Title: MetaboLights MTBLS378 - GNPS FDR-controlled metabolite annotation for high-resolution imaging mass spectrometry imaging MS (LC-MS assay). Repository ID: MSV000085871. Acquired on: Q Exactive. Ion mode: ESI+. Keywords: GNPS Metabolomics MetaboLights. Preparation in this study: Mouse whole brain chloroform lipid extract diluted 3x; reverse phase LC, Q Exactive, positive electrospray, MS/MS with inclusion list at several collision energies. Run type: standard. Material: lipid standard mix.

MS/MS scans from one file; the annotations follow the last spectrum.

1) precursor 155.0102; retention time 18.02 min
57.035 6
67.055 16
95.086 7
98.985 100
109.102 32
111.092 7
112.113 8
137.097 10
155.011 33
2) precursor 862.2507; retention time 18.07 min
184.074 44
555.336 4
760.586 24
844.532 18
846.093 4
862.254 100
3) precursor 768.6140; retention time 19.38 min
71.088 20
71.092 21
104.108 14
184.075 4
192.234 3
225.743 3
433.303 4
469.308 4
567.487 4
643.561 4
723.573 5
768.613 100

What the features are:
1 (155.0102): Composition C3H8O5P+; not identified further.
Peaks: 155.011 precursor | 98.985 H4O4P+ (loss of C3H4O) | 57.035 C3H5O+ (loss of H3PO4)
Chance of each structure for C3H9O6P [M+H-H2O]+: Glycerol 3-phosphate, O=P(O)(O)OCC(O)CO, p=30% | something else, p=70%
2 (862.2507): Not annotated.
3 (768.6140): Unassigned.
